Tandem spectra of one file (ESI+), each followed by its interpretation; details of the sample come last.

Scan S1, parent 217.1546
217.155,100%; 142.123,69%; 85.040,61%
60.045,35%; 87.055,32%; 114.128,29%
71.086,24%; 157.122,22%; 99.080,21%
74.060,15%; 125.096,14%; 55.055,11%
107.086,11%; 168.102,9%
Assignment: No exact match. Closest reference: prima-1, O=C1C2CCN(CC2)C1(CO)CO ([M+NH4]+ 203.1390), shifted by +14.0157 (+CH2). That gives C10H17NO3 ([M+NH4]+). Most simply one more CH2 (methylated form or homolog), position undetermined. The formula is firmer than the structure. RT 2.2 min.
Annotated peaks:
- 55.055 C4H7+
- 60.045 C2H6NO+
- 71.086 C5H11+
- 74.060 C3H8NO+
- 85.040 C3H5N2O+
- 87.055 C3H7N2O+
- 99.080 C6H11O+
- 107.086 C8H11+
- 114.128 C7H16N+
- 125.096 C8H13O+ (loss of C2H8N2O2)
- 142.123 C8H16NO+ (loss of C2H5NO2)
- 157.122 C9H17O2+ (loss of CH4N2O)
- 168.102 C9H14NO2+ (loss of CH7NO)
- 217.155 C10H21N2O3+ (precursor)

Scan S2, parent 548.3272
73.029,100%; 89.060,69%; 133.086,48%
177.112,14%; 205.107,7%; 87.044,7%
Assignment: C23H50NO13+; most likely C23H46O13 as [M+NH4]+. No structure assigned. Estimated probability 0.88. RT 2.2 min.
Annotated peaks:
- 73.029 C3H5O2+
- 87.044 C4H7O2+
- 89.060 C4H9O2+
- 133.086 C6H13O3+
- 177.112 C8H17O4+
- 205.107 C9H17O5+
Ranked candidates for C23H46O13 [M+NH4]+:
- O=COCCOCCOCCOCCOCCOCCOCCOCCOCCOCCOCCO (in silico) 0.20
- not listed 0.80

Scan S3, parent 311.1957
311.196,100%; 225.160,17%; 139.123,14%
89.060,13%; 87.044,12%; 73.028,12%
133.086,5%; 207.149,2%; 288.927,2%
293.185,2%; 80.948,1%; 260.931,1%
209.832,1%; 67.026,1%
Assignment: Tentative composition C16H27N2O4+. Estimated probability 0.70. RT 2.2 min.
Annotated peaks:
- 73.028 C3H5O2+
- 87.044 C4H7O2+
- 139.123 C8H15N2+
- 207.149 C12H19N2O+
- 225.160 C12H21N2O2+ (loss of C4H6O2)
- 293.185 C16H25N2O3+ (loss of H2O)
- 311.196 C16H27N2O4+ (precursor)

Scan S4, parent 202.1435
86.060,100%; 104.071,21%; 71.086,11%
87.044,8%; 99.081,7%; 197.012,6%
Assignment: Putatively GABA-C6:0 (C10H19NO3, [M+H]+): CCCCCC(=O)NCCCC(=O)O. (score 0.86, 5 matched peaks). RT 2.3 min.
Annotated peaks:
- 86.060 C4H8NO+
- 87.044 C4H7O2+ (*CCCC(=O)O)
- 99.081 C6H11O+ (*C(=O)CCCCC)
- 104.071 C4H10NO2+ (*NCCCC(=O)O)

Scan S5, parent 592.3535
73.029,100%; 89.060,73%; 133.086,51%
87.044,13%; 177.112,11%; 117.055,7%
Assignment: C25H54NO14+; most likely C25H50O14 as [M+NH4]+. No structure assigned. Likely class: Carboxylic acids and derivatives. Estimated probability 0.98. RT 2.3 min.
Annotated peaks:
- 73.029 C3H5O2+
- 87.044 C4H7O2+
- 89.060 C4H9O2+
- 117.055 C5H9O3+
- 133.086 C6H13O3+
- 177.112 C8H17O4+
Ranked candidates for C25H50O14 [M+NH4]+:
- O=COCCOCCOCCOCCOCCOCCOCCOCCOCCOCCOCCOCCO (in silico) 0.19
- COC(=O)COCCOCCOCCOCCOCCOCCOCCOCCOCCOCCOCCO 0.05
- O=C(O)CCOCCOCCOCCOCCOCCOCCOCCOCCOCCOCCOCCO 0.04
- not listed 0.72

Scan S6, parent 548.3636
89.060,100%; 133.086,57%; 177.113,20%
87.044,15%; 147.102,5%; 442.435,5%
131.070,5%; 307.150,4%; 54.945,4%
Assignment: C24H54NO12+; most likely C24H50O12 as [M+NH4]+. No structure assigned. Estimated probability 0.92. RT 2.3 min.
Annotated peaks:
- 87.044 C4H7O2+
- 89.060 C4H9O2+
- 131.070 C6H11O3+
- 133.086 C6H13O3+
- 147.102 C7H15O3+
- 177.113 C8H17O4+
Ranked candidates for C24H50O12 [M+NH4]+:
- CCOCCOCCOCCOCCOCCOCCOCCOCCOCCOCCOCCO (in silico) 0.13
- not listed 0.87

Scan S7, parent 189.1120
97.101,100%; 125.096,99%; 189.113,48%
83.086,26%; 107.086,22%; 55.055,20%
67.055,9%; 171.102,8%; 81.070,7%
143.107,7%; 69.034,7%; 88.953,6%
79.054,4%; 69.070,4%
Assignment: Level 2: Azelaic acid | C9H16O4 | [M+H]+ | O=C(O)CCCCCCCC(=O)O Lipid shorthand: FA 9:1;O2. RT 2.3 min.
Annotated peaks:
- 55.055 C4H7+
- 67.055 C5H7+
- 69.034 C4H5O+
- 69.070 C5H9+
- 79.054 C6H7+
- 81.070 C6H9+
- 83.086 C6H11+
- 97.101 C7H13+ (loss of C2H4O4)
- 107.086 C8H11+ (loss of CH6O4)
- 125.096 C8H13O+ (loss of CH2O2 + H2O)
- 143.107 C8H15O2+ (loss of CH2O2)
- 171.102 C9H15O3+ (loss of H2O)
- 189.113 C9H17O4+ (precursor)

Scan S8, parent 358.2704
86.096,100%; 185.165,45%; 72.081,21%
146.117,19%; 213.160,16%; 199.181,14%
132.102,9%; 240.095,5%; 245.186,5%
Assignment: C18H36N3O4+; most likely C18H35N3O4 as [M+H]+. No structure assigned. Likely class: Polypeptides. Estimated probability 0.98. RT 2.5 min.
Annotated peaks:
- 72.081 C4H10N+
- 86.096 C5H12N+
- 132.102 C6H14NO2+
- 146.117 C7H16NO2+
- 185.165 C10H21N2O+
- 199.181 C11H23N2O+
- 213.160 C11H21N2O2+
- 245.186 C12H25N2O3+

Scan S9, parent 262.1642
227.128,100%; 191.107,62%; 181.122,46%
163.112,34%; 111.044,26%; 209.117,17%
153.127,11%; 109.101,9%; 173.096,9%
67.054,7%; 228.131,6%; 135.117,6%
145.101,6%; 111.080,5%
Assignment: C12H24NO5+; most likely C12H20O5 as [M+NH4]+. No structure assigned. Estimated probability 0.99. RT 2.5 min.
Annotated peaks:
- 67.054 C5H7+
- 109.101 C8H13+
- 111.044 C6H7O2+
- 111.080 C7H11O+
- 135.117 C10H15+
- 145.101 C11H13+
- 153.127 C10H17O+
- 163.112 C11H15O+ (loss of CH9NO4)
- 173.096 C12H13O+ (loss of H11NO4)
- 181.122 C11H17O2+ (loss of CH7NO3)
- 191.107 C12H15O2+ (loss of H9NO3)
- 209.117 C12H17O3+ (loss of 2 H2O + NH3)
- 227.128 C12H19O4+ (loss of H2O + NH3)
Ranked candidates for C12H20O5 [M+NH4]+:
- 4-Oxododecanedioic acid, O=C(O)CCCCCCCC(=O)CCC(=O)O 0.30
- 6-Oxododecanedioic acid, O=C(O)CCCCCC(=O)CCCCC(=O)O 0.04
- not listed 0.66

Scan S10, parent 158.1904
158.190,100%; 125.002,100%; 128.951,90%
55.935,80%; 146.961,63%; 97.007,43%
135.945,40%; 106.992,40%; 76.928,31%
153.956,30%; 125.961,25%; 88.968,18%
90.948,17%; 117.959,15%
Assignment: No annotation. RT 2.6 min.

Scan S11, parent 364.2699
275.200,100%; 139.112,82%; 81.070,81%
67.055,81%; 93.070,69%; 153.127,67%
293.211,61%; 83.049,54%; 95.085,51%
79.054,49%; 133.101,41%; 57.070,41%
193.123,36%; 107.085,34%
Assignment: C18H38NO6+; most likely C18H34O6 as [M+NH4]+. No structure assigned. Likely class: Fatty Acyls. Estimated probability 0.97. RT 2.6 min.
Annotated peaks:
- 57.070 C4H9+
- 67.055 C5H7+
- 79.054 C6H7+
- 81.070 C6H9+
- 83.049 C5H7O+
- 93.070 C7H9+
- 95.085 C7H11+
- 107.085 C8H11+
- 133.101 C10H13+
- 139.112 C9H15O+
- 153.127 C10H17O+
- 193.123 C12H17O2+
- 275.200 C18H27O2+ (loss of H11NO4)
- 293.211 C18H29O3+ (loss of H9NO3)

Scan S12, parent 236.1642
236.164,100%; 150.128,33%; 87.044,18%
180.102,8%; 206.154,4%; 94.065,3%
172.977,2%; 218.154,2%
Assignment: The ion is C14H22NO2+. Estimated probability 0.99. RT 2.8 min.
Annotated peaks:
- 87.044 C4H7O2+
- 94.065 C6H8N+
- 150.128 C10H16N+ (loss of C4H6O2)
- 180.102 C10H14NO2+ (loss of C4H8)
- 206.154 C13H20NO+ (loss of CH2O)
- 218.154 C14H20NO+ (loss of H2O)
- 236.164 C14H22NO2+ (precursor)

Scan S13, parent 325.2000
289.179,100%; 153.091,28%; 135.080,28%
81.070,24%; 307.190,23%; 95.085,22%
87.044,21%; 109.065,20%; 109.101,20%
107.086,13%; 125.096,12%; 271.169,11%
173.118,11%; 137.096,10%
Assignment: The ion is C18H29O5+. Estimated probability 1.00. RT 2.8 min.
Annotated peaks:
- 81.070 C6H9+
- 87.044 C4H7O2+
- 95.085 C7H11+
- 107.086 C8H11+
- 109.065 C7H9O+
- 109.101 C8H13+
- 125.096 C8H13O+
- 135.080 C9H11O+
- 137.096 C9H13O+
- 153.091 C9H13O2+
- 173.118 C9H17O3+
- 271.169 C18H23O2+ (loss of 3 H2O)
- 289.179 C18H25O3+ (loss of 2 H2O)
- 307.190 C18H27O4+ (loss of H2O)

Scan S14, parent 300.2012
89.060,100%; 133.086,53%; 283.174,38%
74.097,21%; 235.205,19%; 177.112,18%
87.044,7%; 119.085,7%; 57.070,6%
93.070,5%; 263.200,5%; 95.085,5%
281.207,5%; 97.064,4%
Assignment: The ion is C12H30NO7+. Likely class: Organooxygen compounds. Estimated probability 1.00. RT 2.8 min.
Annotated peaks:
- 57.070 C4H9+
- 87.044 C4H7O2+
- 89.060 C4H9O2+
- 93.070 C7H9+
- 95.085 C7H11+
- 97.064 C6H9O+
- 119.085 C9H11+
- 133.086 C6H13O3+
- 283.174 C12H27O7+ (loss of NH3)

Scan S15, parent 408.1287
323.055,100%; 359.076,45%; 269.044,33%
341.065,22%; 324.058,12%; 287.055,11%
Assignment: Level 3: C19H18O9 | [M+NH4]+ | COCc1c(O)c(C(=O)O)c(C)c2c1OC(=O)c1c(C)cc(O)c(CO)c1O2 or isomer. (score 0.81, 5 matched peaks). RT 2.8 min.
Annotated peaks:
- 287.055 C15H11O6+
- 323.055 C18H11O6+ (loss of CH11NO3)
- 341.065 C18H13O7+ (loss of CH9NO2)
- 359.076 C18H15O8+ (loss of CH7NO)

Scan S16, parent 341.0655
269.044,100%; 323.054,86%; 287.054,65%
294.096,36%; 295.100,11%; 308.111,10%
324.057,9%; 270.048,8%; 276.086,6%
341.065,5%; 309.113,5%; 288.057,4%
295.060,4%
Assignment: The ion is C18H13O7+. Estimated probability 1.00. RT 2.8 min.
Annotated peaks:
- 269.044 C15H9O5+ (loss of C3H4O2)
- 287.054 C15H11O6+ (loss of C3H2O)
- 295.060 C17H11O5+ (loss of CH2O2)
- 323.054 C18H11O6+ (loss of H2O)
- 341.065 C18H13O7+ (precursor)

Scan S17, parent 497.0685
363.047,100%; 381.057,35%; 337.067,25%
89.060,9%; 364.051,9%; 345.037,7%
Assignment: C22H18NaO12+; most likely C22H18O12 as [M+Na]+. No structure assigned. Estimated probability 0.98. RT 2.8 min.
Annotated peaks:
- 89.060 C4H9O2+
- 337.067 C17H14NaO6+
- 363.047 C18H12NaO7+
- 381.057 C18H14NaO8+
Ranked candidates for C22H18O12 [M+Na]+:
- Cc1cc(O)c(CO)c2c1C(=O)Oc1c(COC(=O)C=CC(=O)O)c(O)c(C(=O)O)c(C)c1O2 0.10
- not listed 0.90

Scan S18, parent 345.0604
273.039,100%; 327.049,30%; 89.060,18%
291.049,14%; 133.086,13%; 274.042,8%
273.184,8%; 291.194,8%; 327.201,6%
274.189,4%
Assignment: The ion is C17H13O8+. Estimated probability 0.99. RT 2.8 min.
Annotated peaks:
- 273.039 C14H9O6+ (loss of C3H4O2)
- 291.049 C14H11O7+ (loss of C3H2O)
- 327.049 C17H11O7+ (loss of H2O)

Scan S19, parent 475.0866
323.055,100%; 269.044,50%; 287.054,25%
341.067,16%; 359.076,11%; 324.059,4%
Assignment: The ion is C22H19O12+. Likely class: Depsides and depsidones. Estimated probability 0.99. RT 2.8 min.
Annotated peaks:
- 269.044 C15H9O5+
- 287.054 C15H11O6+
- 323.055 C18H11O6+
- 341.067 C18H13O7+
- 359.076 C18H15O8+

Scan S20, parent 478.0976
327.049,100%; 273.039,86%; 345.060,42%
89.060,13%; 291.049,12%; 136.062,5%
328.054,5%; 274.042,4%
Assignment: Level 4: C21H20NO12+. RT 2.8 min.
Annotated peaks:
- 89.060 C4H9O2+
- 273.039 C14H9O6+
- 291.049 C14H11O7+
- 327.049 C17H11O7+
- 345.060 C17H13O8+

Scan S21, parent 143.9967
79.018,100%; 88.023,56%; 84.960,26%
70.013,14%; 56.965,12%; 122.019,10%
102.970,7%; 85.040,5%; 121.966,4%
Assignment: Unassigned. RT 2.9 min.

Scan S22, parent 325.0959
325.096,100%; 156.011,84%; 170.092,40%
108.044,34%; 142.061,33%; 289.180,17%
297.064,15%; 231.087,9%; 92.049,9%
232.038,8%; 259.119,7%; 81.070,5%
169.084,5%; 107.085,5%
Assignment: C13H17N4O4S+; most likely C13H16N4O4S as [M+H]+. No structure assigned. Likely class: Benzene and substituted derivatives. Estimated probability 0.96. RT 2.9 min.
Annotated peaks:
- 81.070 C6H9+
- 92.049 C6H6N+
- 107.085 C8H11+
- 108.044 C6H6NO+
- 142.061 C5H8N3O2+
- 156.011 C6H6NO2S+
- 170.092 C7H12N3O2+
- 231.087 C11H11N4O2+ (loss of C2H6O2S)
- 232.038 C7H10N3O4S+ (loss of C6H7N)
- 259.119 C13H15N4O2+ (loss of H2O2S)
- 297.064 C11H13N4O4S+ (loss of C2H4)
- 325.096 C13H17N4O4S+ (precursor)
Ranked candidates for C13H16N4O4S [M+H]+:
- CCOc1nc(NS(=O)(=O)c2ccc(N)cc2)cc(OC)n1 (in silico) 0.09
- CCOc1cc(NS(=O)(=O)c2ccc(N)cc2)nc(OC)n1 (in silico) 0.05
- CCOc1cc(OC)nc(NS(=O)(=O)c2ccc(N)cc2)n1 (in silico) 0.03
- not listed 0.83

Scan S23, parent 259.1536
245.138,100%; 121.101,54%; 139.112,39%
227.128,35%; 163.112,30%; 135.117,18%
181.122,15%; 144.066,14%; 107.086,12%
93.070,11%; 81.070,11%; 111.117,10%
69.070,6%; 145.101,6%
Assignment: C13H23O5+; most likely C13H22O5 as [M+H]+. No structure assigned. Estimated probability 0.94. RT 3.0 min.
Annotated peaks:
- 69.070 C5H9+
- 81.070 C6H9+
- 93.070 C7H9+
- 107.086 C8H11+
- 111.117 C8H15+
- 121.101 C9H13+
- 135.117 C10H15+
- 139.112 C9H15O+
- 145.101 C11H13+
- 163.112 C11H15O+ (loss of C2H8O4)
- 181.122 C11H17O2+ (loss of C2H6O3)
- 227.128 C12H19O4+ (loss of CH4O)
- 245.138 C12H21O5+ (loss of CH2)

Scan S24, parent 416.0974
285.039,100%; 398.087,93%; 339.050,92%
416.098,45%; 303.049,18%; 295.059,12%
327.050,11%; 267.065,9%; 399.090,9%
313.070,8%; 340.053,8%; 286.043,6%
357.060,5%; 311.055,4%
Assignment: The ion is C20H18NO9+. Estimated probability 1.00. RT 3.0 min.
Annotated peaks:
- 267.065 C16H11O4+
- 285.039 C15H9O6+
- 295.059 C17H11O5+
- 303.049 C15H11O7+
- 311.055 C17H11O6+
- 313.070 C17H13O6+
- 327.050 C17H11O7+ (loss of C3H7NO2)
- 339.050 C18H11O7+ (loss of C2H7NO2)
- 357.060 C18H13O8+ (loss of C2H5NO)
- 398.087 C20H16NO8+ (loss of H2O)
- 416.098 C20H18NO9+ (precursor)

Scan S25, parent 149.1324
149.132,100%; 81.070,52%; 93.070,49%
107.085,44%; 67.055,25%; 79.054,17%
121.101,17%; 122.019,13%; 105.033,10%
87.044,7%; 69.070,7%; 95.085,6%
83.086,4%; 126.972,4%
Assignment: The ion is C11H17+. Estimated probability 1.00. RT 3.1 min.
Annotated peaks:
- 67.055 C5H7+ (loss of C6H10)
- 69.070 C5H9+ (loss of C6H8)
- 79.054 C6H7+ (loss of C5H10)
- 81.070 C6H9+ (loss of C5H8)
- 83.086 C6H11+ (loss of C5H6)
- 93.070 C7H9+ (loss of C4H8)
- 95.085 C7H11+ (loss of C4H6)
- 107.085 C8H11+ (loss of C3H6)
- 121.101 C9H13+ (loss of C2H4)
- 149.132 C11H17+ (precursor)

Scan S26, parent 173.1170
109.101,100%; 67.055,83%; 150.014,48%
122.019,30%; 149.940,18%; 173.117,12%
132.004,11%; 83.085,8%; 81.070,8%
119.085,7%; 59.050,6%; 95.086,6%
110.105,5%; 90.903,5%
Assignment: The ion is C9H17O3+. Estimated probability 1.00. RT 3.1 min.
Annotated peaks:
- 59.050 C3H7O+
- 67.055 C5H7+
- 81.070 C6H9+ (loss of C3H8O3)
- 83.085 C6H11+ (loss of C3H6O3)
- 95.086 C7H11+ (loss of C2H6O3)
- 109.101 C8H13+ (loss of CH2O2 + H2O)
- 119.085 C9H11+ (loss of 3 H2O)
- 173.117 C9H17O3+ (precursor)

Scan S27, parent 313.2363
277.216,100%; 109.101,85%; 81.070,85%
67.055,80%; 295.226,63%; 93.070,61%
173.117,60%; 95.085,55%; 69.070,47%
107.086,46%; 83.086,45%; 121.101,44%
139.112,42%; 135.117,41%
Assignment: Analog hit: FA 18:2;O3 | [M+H-H2O]+ | delta +2.0157 | +H2. Ion formula C18H33O4+. Probably two more hydrogens (a reduced form); the site is not known. The scaffold is a hypothesis. RT 3.1 min.
Annotated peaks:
- 67.055 C5H7+
- 69.070 C5H9+
- 81.070 C6H9+
- 83.086 C6H11+
- 93.070 C7H9+
- 95.085 C7H11+
- 107.086 C8H11+
- 109.101 C8H13+
- 121.101 C9H13+
- 135.117 C10H15+
- 139.112 C9H15O+
- 277.216 C18H29O2+ (loss of 2 H2O)
- 295.226 C18H31O3+ (loss of H2O)

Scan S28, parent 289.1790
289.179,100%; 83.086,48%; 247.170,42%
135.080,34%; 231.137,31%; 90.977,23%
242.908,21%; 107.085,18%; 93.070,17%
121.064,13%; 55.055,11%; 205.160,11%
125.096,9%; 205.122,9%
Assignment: The ion is C18H25O3+. Estimated probability 1.00. RT 3.1 min.
Annotated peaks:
- 55.055 C4H7+
- 83.086 C6H11+
- 93.070 C7H9+
- 107.085 C8H11+
- 121.064 C8H9O+
- 125.096 C8H13O+
- 135.080 C9H11O+
- 205.122 C13H17O2+ (loss of C5H8O)
- 205.160 C14H21O+ (loss of C4H4O2)
- 231.137 C15H19O2+ (loss of C3H6O)
- 247.170 C16H23O2+ (loss of C2H2O)
- 289.179 C18H25O3+ (precursor)

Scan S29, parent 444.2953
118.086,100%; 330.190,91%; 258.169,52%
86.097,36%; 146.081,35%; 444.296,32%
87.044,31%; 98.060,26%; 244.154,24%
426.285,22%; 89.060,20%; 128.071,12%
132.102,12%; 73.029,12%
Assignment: The ion is C23H42NO7+. Estimated probability 0.95. RT 3.2 min.
Annotated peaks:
- 73.029 C3H5O2+
- 86.097 C5H12N+
- 87.044 C4H7O2+
- 89.060 C4H9O2+
- 98.060 C5H8NO+
- 118.086 C5H12NO2+
- 128.071 C6H10NO2+
- 132.102 C6H14NO2+
- 146.081 C6H12NO3+
- 244.154 C12H22NO4+
- 258.169 C13H24NO4+
- 330.190 C16H28NO6+
- 426.285 C23H40NO6+ (loss of H2O)
- 444.296 C23H42NO7+ (precursor)

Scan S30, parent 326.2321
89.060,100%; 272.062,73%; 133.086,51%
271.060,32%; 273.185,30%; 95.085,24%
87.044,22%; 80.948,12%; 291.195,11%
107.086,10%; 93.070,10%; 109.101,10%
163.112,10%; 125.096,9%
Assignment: C18H32NO4+; most likely C18H28O4 as [M+NH4]+. No structure assigned. Estimated probability 0.92. RT 3.2 min.
Annotated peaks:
- 87.044 C4H7O2+
- 93.070 C7H9+
- 95.085 C7H11+
- 107.086 C8H11+
- 109.101 C8H13+
- 125.096 C8H13O+
- 163.112 C11H15O+
- 273.185 C18H25O2+ (loss of 2 H2O + NH3)
- 291.195 C18H27O3+ (loss of H2O + NH3)

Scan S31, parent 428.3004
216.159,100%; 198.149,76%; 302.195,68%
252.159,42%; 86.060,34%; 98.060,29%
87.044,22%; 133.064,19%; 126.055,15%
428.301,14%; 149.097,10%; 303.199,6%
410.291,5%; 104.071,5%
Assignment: Tentative composition C23H42NO6+. Estimated probability 0.81. RT 3.2 min.
Annotated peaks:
- 86.060 C4H8NO+
- 87.044 C4H7O2+
- 98.060 C5H8NO+
- 104.071 C4H10NO2+
- 126.055 C6H8NO2+
- 133.064 C9H9O+
- 149.097 C10H13O+
- 198.149 C11H20NO2+
- 216.159 C11H22NO3+
- 252.159 C14H22NO3+
- 302.195 C15H28NO5+
- 410.291 C23H40NO5+ (loss of H2O)
- 428.301 C23H42NO6+ (precursor)

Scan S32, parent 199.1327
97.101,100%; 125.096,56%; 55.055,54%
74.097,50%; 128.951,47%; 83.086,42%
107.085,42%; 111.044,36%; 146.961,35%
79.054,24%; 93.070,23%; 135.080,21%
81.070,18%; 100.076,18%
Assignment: The ion is C11H19O3+. Estimated probability 1.00. RT 3.2 min.
Annotated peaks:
- 55.055 C4H7+
- 79.054 C6H7+
- 81.070 C6H9+
- 83.086 C6H11+
- 93.070 C7H9+
- 97.101 C7H13+
- 107.085 C8H11+ (loss of C3H8O3)
- 111.044 C6H7O2+ (loss of C5H12O)
- 125.096 C8H13O+ (loss of C3H6O2)
- 135.080 C9H11O+ (loss of C2H8O2)
Ranked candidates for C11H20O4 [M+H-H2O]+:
- azelaic acid monoethyl ester, CCOC(=O)CCCCCCCC(=O)O 0.27
- not listed 0.73

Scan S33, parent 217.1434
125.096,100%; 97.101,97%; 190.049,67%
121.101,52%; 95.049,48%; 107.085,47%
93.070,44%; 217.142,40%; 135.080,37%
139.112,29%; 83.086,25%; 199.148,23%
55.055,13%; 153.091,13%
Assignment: C11H21O4+; most likely C11H20O4 as [M+H]+. No structure assigned. Estimated probability 0.91. RT 3.2 min.
Annotated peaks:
- 55.055 C4H7+
- 83.086 C6H11+
- 93.070 C7H9+
- 95.049 C6H7O+
- 97.101 C7H13+
- 107.085 C8H11+
- 121.101 C9H13+ (loss of C2H8O4)
- 125.096 C8H13O+ (loss of C3H8O3)
- 135.080 C9H11O+ (loss of C2H10O3)
- 139.112 C9H15O+ (loss of C2H6O3)
- 153.091 C9H13O2+ (loss of C2H8O2)
- 217.142 C11H21O4+ (precursor)
Ranked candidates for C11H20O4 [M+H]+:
- azelaic acid monoethyl ester, CCOC(=O)CCCCCCCC(=O)O 0.08
- Dimethyl azelate, COC(=O)CCCCCCCC(=O)OC 0.05
- Undecanedioic acid, O=C(O)CCCCCCCCCC(=O)O 0.03
- not listed 0.84

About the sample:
Source given for the study: environmental samples
Instrument: Q Exactive
Preparation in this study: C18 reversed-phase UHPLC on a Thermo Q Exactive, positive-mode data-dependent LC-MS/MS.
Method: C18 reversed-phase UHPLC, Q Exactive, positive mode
Dataset: EMP 500 Metabolomics
